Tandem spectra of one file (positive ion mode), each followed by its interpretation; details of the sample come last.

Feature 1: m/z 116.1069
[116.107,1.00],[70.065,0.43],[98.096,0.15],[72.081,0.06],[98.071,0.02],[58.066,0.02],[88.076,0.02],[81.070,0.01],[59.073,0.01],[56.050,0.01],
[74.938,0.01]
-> The ion is C6H14NO+. (p = 1.00). Elutes at 0.3 min.
Peak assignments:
116.107 = precursor
98.096 = C6H12N+ (H2O lost)
72.081 = C4H10N+ (C2H4O lost)
70.065 = C4H8N+ (C2H6O lost)

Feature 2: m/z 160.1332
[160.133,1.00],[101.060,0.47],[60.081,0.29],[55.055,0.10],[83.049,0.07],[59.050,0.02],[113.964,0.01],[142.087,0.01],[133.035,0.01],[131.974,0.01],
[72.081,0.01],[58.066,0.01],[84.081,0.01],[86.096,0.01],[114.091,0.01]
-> The ion is C8H18NO2+. (p = 1.00). Elutes at 0.3 min.
Peak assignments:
160.133 = precursor
101.060 = C5H9O2+ (C3H9N lost)
83.049 = C5H7O+ (C3H11NO lost)
60.081 = C3H10N+ (C5H8O2 lost)
55.055 = C4H7+ (C4H11NO2 lost)

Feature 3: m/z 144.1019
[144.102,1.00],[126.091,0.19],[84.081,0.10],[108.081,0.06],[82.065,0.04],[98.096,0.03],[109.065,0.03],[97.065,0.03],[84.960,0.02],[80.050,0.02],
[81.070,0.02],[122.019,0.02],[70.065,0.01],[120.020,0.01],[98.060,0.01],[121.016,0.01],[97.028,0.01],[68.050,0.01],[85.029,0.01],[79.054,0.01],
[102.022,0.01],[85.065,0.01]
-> The ion is C7H14NO2+. (p = 1.00). Elutes at 0.3 min.
Peak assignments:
144.102 = precursor
126.091 = C7H12NO+ (H2O lost)
109.065 = C7H9O+ (H2O + NH3 lost)
108.081 = C7H10N+ (2 H2O lost)
98.096 = C6H12N+ (CH2O2 lost)
98.060 = C5H8NO+ (C2H6O lost)
97.065 = C6H9O+ (CH5NO lost)
84.081 = C5H10N+ (C2H4O2 lost)
82.065 = C5H8N+ (C2H6O2 lost)
81.070 = C6H9+ (CH5NO2 lost)
80.050 = C5H6N+ (C2H8O2 lost)
70.065 = C4H8N+ (C3H6O2 lost)

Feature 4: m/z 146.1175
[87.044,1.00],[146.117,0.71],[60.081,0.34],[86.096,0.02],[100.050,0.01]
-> The ion is C7H16NO2+. (p = 1.00). Elutes at 0.3 min.
Structure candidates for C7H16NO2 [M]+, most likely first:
Deoxycarnitine, C[N+](C)(C)CCCC(=O)O, p=45%
Acetylcholine, CC(=O)OCC[N+](C)(C)C, p=16%
other, p=39%
Peak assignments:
146.117 = precursor
87.044 = C4H7O2+ (C3H9N lost)
60.081 = C3H10N+ (C4H6O2 lost)

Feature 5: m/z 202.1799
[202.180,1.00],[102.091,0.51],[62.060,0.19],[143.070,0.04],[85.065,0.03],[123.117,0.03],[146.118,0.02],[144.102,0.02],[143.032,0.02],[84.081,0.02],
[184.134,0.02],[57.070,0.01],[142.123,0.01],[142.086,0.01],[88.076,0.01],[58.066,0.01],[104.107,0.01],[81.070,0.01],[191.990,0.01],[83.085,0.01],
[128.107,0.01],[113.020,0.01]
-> C11H23NO2, seen as [M+H]+. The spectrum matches 4-Hydroxy-1-(2-hydroxyethyl)-2,2,6,6-tetramethylpiperidine, CC1(C)CC(O)CC(C)(C)N1CCO (MSI level 2). Elutes at 0.3 min.
Peak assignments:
202.180 = precursor
146.118 = C7H16NO2+ (C4H8 lost)
128.107 = C7H14NO+ (C4H10O lost)
123.117 = C9H15+ (C2H9NO2 lost)
102.091 = C5H12NO+ (C6H12O lost)
88.076 = C4H10NO+ (C7H14O lost)
85.065 = C5H9O+ (C6H15NO lost)
84.081 = C5H10N+ tetrahydropyridinium (piperidine type)
83.085 = C6H11+ (C5H13NO2 lost)
81.070 = C6H9+ (C5H15NO2 lost)
62.060 = C2H8NO+ (C9H16O lost)

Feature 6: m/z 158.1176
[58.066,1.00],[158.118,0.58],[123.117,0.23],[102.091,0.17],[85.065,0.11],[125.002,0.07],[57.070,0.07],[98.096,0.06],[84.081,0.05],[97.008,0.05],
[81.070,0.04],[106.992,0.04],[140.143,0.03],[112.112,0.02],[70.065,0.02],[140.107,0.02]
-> C8H16NO2+; most likely C8H15NO2 as [M+H]+. No structure assigned. (p = 0.71). Elutes at 0.4 min.
Peak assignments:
158.118 = precursor
102.091 = C5H12NO+ (C3H4O lost)
98.096 = C6H12N+ (C2H4O2 lost)
85.065 = C5H9O+ (C3H7NO lost)
84.081 = C5H10N+ (C3H6O2 lost)
81.070 = C6H9+ (C2H7NO2 lost)
58.066 = C3H8N+ (C5H8O2 lost)
57.070 = C4H9+ (C4H7NO2 lost)

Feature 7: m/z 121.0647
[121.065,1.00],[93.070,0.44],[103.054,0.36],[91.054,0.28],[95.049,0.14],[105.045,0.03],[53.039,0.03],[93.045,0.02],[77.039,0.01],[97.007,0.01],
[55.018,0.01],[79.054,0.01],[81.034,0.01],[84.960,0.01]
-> The ion is C8H9O+. (p = 1.00). Elutes at 0.3 min.
Peak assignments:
121.065 = precursor
103.054 = C8H7+ (H2O lost)
95.049 = C6H7O+ (C2H2 lost)
93.070 = C7H9+ (CO lost)
91.054 = C7H7+ (CH2O lost)
53.039 = C4H5+ (C4H4O lost)

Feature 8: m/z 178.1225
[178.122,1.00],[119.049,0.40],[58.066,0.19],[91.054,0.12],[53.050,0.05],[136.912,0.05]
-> The ion is C11H16NO+. (p = 1.00). Elutes at 0.2 min.
Structure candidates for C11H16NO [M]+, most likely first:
(3-formylphenyl)methyl-trimethylazanium, C[N+](C)(C)Cc1cccc(C=O)c1, p=34%
(2-formylphenyl)methyl-trimethylazanium, C[N+](C)(C)Cc1ccccc1C=O, p=27%
trimethyl(phenacyl)azanium, C[N+](C)(C)CC(=O)c1ccccc1, p=16%
(4-formylphenyl)methyl-trimethylazanium, C[N+](C)(C)Cc1ccc(C=O)cc1, p=4%
other, p=19%
Peak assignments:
178.122 = precursor
119.049 = C8H7O+ (C3H9N lost)
91.054 = C7H7+ (C4H9NO lost)
58.066 = C3H8N+ (C8H8O lost)

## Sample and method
Source given for the study: environmental samples
Acquired on: Q Exactive
Method: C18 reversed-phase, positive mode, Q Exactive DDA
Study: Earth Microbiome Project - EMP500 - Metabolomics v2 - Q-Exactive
